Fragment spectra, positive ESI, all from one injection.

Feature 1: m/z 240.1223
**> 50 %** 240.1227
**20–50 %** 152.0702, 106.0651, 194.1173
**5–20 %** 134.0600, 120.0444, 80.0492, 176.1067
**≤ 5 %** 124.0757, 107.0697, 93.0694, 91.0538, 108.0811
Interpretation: Ion C12H18NO4+, likely [M+H]+ of C12H17NO4; structure open. RT 219 s.
Assigned peaks: m/z 80.0492 C5H6N+ | m/z 91.0538 C7H7+ | m/z 93.0694 C7H9+ | m/z 106.0651 C7H8N+ | m/z 108.0811 C7H10N+ | m/z 120.0444 C7H6NO+ | m/z 124.0757 C7H10NO+ | m/z 134.0600 C8H8NO+ | m/z 152.0702 C8H10NO2+ (C4H8O2 lost) | m/z 176.1067 C11H14NO+ (CH2O2 + H2O lost) | m/z 194.1173 C11H16NO2+ (CH2O2 lost) | m/z 240.1227 C12H18NO4+ precursor
Structure candidates for C12H17NO4 [M+H]+, most likely first: 0.16 CC1=C(C(=O)O)C(C(C)C)C(C(=O)O)=C(C)N1 | 0.10 CCCC1C(C(=O)O)=C(C)NC(C)=C1C(=O)O | 0.74 none of these

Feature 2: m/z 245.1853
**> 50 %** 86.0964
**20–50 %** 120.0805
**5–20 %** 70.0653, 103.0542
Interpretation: Ion C12H25N2O3+, likely [M+H]+ of C12H24N2O3; structure open. Likely class: Carboxylic acids and derivatives. RT 273 s.
Assigned peaks: m/z 70.0653 C4H8N+ | m/z 86.0964 C5H12N+ | m/z 103.0542 C8H7+ | m/z 120.0805 C8H10N+

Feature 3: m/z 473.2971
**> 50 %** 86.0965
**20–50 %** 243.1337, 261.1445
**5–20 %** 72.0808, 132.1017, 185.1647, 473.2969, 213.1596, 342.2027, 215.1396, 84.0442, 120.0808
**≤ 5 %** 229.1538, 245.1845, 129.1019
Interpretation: Ion C22H41N4O7+, likely [M+H]+ of C22H40N4O7; structure open. RT 355 s.
Assigned peaks: m/z 72.0808 C4H10N+ | m/z 84.0442 C4H6NO+ | m/z 86.0965 C5H12N+ | m/z 120.0808 C8H10N+ | m/z 132.1017 C6H14NO2+ | m/z 185.1647 C10H21N2O+ | m/z 213.1596 C11H21N2O2+ | m/z 215.1396 C10H19N2O3+ | m/z 229.1538 C11H21N2O3+ | m/z 243.1337 C11H19N2O4+ | m/z 245.1845 C12H25N2O3+ | m/z 261.1445 C11H21N2O5+ | m/z 342.2027 C16H28N3O5+ | m/z 473.2969 C22H41N4O7+ precursor

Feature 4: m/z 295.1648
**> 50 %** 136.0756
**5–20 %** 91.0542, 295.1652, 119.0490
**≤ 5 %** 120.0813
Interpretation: H-Tyr-Leu-OH, CC(C)CC(NC(=O)C(N)Cc1ccc(O)cc1)C(=O)O or a close isomer (C15H22N2O4, [M+H]+). Likely class: Carboxylic acids and derivatives. RT 154 s.
Assigned peaks: m/z 91.0542 C7H7+ | m/z 119.0490 C8H7O+ | m/z 120.0813 C8H10N+ | m/z 136.0756 C8H10NO+ | m/z 295.1652 C15H23N2O4+ precursor
Structure candidates for C15H22N2O4 [M+H]+, most likely first: 0.40 H-Tyr-Leu-OH, CC(C)CC(NC(=O)C(N)Cc1ccc(O)cc1)C(=O)O | 0.09 H-Tyr-Ile-OH, CCC(C)C(NC(=O)C(N)Cc1ccc(O)cc1)C(=O)O | 0.51 none of these

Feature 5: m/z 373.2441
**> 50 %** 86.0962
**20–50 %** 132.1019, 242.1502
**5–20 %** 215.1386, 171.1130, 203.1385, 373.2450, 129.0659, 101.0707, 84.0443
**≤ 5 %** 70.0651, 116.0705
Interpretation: Ion C17H33N4O5+, likely [M+H]+ of C17H32N4O5; structure open. RT 295 s.
Assigned peaks: m/z 70.0651 C4H8N+ | m/z 84.0443 C4H6NO+ | m/z 86.0962 C5H12N+ | m/z 101.0707 C4H9N2O+ | m/z 129.0659 C5H9N2O2+ | m/z 132.1019 C6H14NO2+ | m/z 171.1130 C8H15N2O2+ | m/z 203.1385 C9H19N2O3+ | m/z 215.1386 C10H19N2O3+ | m/z 242.1502 C11H20N3O3+ | m/z 373.2450 C17H33N4O5+ precursor

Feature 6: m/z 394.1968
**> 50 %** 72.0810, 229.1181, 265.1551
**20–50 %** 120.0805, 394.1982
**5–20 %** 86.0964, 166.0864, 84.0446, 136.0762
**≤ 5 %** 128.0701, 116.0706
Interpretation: Ion C19H28N3O6+, likely [M+H]+ of C19H27N3O6; structure open. Likely class: Carboxylic acids and derivatives. RT 313 s.
Assigned peaks: m/z 72.0810 C4H10N+ | m/z 84.0446 C4H6NO+ | m/z 86.0964 C5H12N+ | m/z 120.0805 C8H10N+ | m/z 136.0762 C8H10NO+ | m/z 166.0864 C9H12NO2+ | m/z 229.1181 C10H17N2O4+ | m/z 265.1551 C14H21N2O3+ | m/z 394.1982 C19H28N3O6+ precursor
Structure candidates for C19H27N3O6 [M+H]+, most likely first: 0.13 CC(C)C(NC(=O)CCC(N)C(=O)O)C(=O)NC(Cc1ccccc1)C(=O)O (in silico) | 0.05 Glu-Val-Phe, CC(C)C(NC(=O)C(N)CCC(=O)O)C(=O)NC(Cc1ccccc1)C(=O)O | 0.03 CCCC(NC(=O)CCC(N)C(=O)O)C(=O)NC(Cc1ccccc1)C(=O)O (in silico) | 0.79 none of these

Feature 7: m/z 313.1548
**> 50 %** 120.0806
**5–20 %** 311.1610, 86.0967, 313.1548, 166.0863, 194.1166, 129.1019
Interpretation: Phe-Phe, NC(Cc1ccccc1)C(=O)NC(Cc1ccccc1)C(=O)O or a close isomer (C18H20N2O3, [M+H]+). RT 348 s.
Assigned peaks: m/z 86.0967 C5H12N+ | m/z 120.0806 C8H10N+ | m/z 129.1019 C6H13N2O+ | m/z 166.0863 C9H12NO2+ | m/z 194.1166 C11H16NO2+ | m/z 313.1548 C18H21N2O3+ precursor
Structure candidates for C18H20N2O3 [M+H]+, most likely first: 0.93 Phe-Phe, NC(Cc1ccccc1)C(=O)NC(Cc1ccccc1)C(=O)O | 0.07 none of these

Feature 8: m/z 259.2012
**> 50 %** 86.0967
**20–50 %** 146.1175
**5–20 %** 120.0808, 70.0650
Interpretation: Ion C13H27N2O3+, likely [M+H]+ of C13H26N2O3; structure open. Likely class: Carboxylic acids and derivatives. RT 359 s.
Assigned peaks: m/z 70.0650 C4H8N+ | m/z 86.0967 C5H12N+ | m/z 120.0808 C8H10N+ | m/z 146.1175 C7H16NO2+
Structure candidates for C13H26N2O3 [M+H]+, most likely first: 0.10 Leu-leu-ome, COC(=O)C(CC(C)C)NC(=O)C(N)CC(C)C | 0.90 none of these

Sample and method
Organism: Pseudoalteromonas
MS platform: impact II
Preparation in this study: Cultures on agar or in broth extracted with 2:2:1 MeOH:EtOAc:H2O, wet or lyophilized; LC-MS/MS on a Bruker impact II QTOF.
Run details: medium: agar; strain: DL2-H1; extract: Lyophilized
Project: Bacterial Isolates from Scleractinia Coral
